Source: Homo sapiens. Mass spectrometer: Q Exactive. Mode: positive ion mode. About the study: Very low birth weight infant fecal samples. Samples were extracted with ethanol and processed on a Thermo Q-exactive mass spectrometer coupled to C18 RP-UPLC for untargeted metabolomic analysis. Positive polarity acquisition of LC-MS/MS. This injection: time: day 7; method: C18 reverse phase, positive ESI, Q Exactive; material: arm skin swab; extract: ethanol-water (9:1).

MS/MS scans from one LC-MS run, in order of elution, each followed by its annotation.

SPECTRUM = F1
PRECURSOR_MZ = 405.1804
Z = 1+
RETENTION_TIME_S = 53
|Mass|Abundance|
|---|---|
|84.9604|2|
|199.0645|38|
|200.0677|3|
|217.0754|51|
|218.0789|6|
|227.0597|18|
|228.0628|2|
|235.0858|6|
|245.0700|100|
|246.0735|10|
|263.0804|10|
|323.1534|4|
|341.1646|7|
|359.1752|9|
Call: No confident match or formula.

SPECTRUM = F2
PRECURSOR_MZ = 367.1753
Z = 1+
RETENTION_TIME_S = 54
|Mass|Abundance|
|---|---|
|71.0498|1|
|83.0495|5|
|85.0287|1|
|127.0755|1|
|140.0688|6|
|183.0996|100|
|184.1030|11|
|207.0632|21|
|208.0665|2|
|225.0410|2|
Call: Unknown.

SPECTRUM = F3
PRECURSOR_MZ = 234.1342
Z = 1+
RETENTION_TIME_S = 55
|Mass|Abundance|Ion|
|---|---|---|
|95.0493|66|C6H7O+|
|95.0857|15|C7H11+|
|97.0650|30|C6H9O+|
|101.0599|16|C5H9O2+|
|107.0855|22|C8H11+|
|109.0651|29|C7H9O+|
|111.0808|33|C7H11O+|
|123.0806|18||
|125.0961|17||
|135.0809|17||
|139.0760|21|C8H11O2+ (C2H9NO3 lost)|
|153.0913|100|C9H13O2+ (CH7NO3 lost)|
|181.0864|36|C10H13O3+ (2 H2O + NH3 lost)|
|199.0971|85|C10H15O4+ (H2O + NH3 lost)|
Call: Ion C10H20NO5+, likely [M+NH4]+ of C10H16O5; structure open. Estimated probability 0.98.

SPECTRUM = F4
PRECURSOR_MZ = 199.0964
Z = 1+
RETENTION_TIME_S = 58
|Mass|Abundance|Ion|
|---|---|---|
|93.0701|45|C7H9+|
|95.0493|96|C6H7O+|
|107.0494|52|C7H7O+ (C3H8O3 lost)|
|109.0651|31|C7H9O+ (C3H6O3 lost)|
|111.0807|33|C7H11O+ (C3H4O3 lost)|
|123.0442|27|C7H7O2+ (C3H8O2 lost)|
|135.0807|100||
|139.0756|43|C8H11O2+ (C2H4O2 lost)|
|140.0471|50||
|140.0706|29||
|153.0914|58|C9H13O2+ (CH2O2 lost)|
|163.0758|32|C10H11O2+ (2 H2O lost)|
|181.0863|30|C10H13O3+ (H2O lost)|
|199.0954|33|C10H15O4+ (precursor)|
Call: The ion is C10H15O4+. Estimated probability 1.00.

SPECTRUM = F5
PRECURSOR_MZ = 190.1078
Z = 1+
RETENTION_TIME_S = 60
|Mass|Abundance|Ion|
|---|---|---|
|69.0704|35|C5H9+|
|81.0700|14|C6H9+|
|93.0702|19|C7H9+ (CH7NO4 lost)|
|97.0650|16|C6H9O+ (C2H7NO3 lost)|
|99.0440|13|C5H7O2+ (C3H9NO2 lost)|
|109.0652|29|C7H9O+ (CH7NO3 lost)|
|115.0756|14|C6H11O2+ (C2H5NO2 lost)|
|116.9666|15||
|127.0757|70|C7H11O2+ (CH5NO2 lost)|
|137.0601|62|C8H9O2+ (2 H2O + NH3 lost)|
|139.9825|25||
|155.0706|36|C8H11O3+ (H2O + NH3 lost)|
|167.9775|43||
|173.0814|100|C8H13O4+ (NH3 lost)|
Call: Ion C8H16NO4+, likely [M+NH4]+ of C8H12O4; structure open. Estimated probability 0.96.

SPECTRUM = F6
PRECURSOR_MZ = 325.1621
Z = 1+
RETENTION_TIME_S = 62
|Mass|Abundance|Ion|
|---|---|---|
|59.0498|2|C3H7O+|
|85.0650|3|C5H9O+|
|87.0443|2|C4H7O2+|
|97.0647|2|C6H9O+|
|99.0443|1|C5H7O2+|
|141.0913|2|C8H13O2+|
|307.1529|2|C15H24NaO5+ (H2O lost)|
|325.1630|100|C15H26NaO6+ (precursor)|
Call: Ion C15H26NaO6+, likely [M+Na]+ of C15H26O6; structure open. Estimated probability 0.94.

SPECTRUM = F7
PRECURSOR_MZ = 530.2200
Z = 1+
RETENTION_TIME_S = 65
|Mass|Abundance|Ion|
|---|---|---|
|62.9906|3||
|137.0600|95|C8H9O2+|
|138.0634|7||
|140.0688|13||
|167.0707|100|C9H11O3+|
|168.0748|7||
|267.1209|7|C14H19O5+|
|285.1675|13|C15H25O5+|
|303.1240|13|C17H19O5+|
|315.1224|8||
|316.1269|4|C10H22NO10+|
|342.7204|4||
Call: Ion C24H36NO12+, likely [M+NH4]+ of C24H32O12; structure open. Estimated probability 0.99.

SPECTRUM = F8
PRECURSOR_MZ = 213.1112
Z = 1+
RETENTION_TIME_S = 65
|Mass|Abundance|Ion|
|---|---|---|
|93.0701|16|C7H9+|
|95.0493|20|C6H7O+|
|95.0857|19|C7H11+|
|107.0857|17|C8H11+|
|109.0651|16|C7H9O+|
|125.0599|22|C7H9O2+ (C4H8O2 lost)|
|125.0963|14||
|135.0447|16|C8H7O2+ (C3H10O2 lost)|
|135.0806|17||
|149.0599|14|C9H9O2+ (C2H8O2 lost)|
|153.0912|26|C9H13O2+ (C2H4O2 lost)|
|167.1070|18|C10H15O2+ (CH2O2 lost)|
|195.1017|27|C11H15O3+ (H2O lost)|
|213.1103|100|C11H17O4+ (precursor)|
Call: Tentative composition C11H17O4+. Estimated probability 0.75.
